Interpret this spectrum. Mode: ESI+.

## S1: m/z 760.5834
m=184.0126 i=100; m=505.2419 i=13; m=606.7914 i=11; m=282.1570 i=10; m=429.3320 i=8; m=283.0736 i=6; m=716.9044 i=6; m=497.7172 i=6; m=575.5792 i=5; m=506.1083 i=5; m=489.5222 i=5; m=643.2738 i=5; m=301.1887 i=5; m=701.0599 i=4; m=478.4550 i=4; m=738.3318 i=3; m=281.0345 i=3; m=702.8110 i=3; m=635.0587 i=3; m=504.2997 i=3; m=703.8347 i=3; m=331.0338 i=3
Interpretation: The ion is C42H83NO8P+. Estimated probability 0.90. Elutes at 0.3 min.

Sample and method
Organism or sample type: Papio anubis
Instrument: LTQ Orbitrap Velos (Thermo Scientific)
Material: fetal cardiac tissue
Title: MetaboLights MTBLS426 - GNPS Sexual dimorphism in the fetal cardiac response to maternal nutrient restriction.
Tags: Papio anubis
Accession: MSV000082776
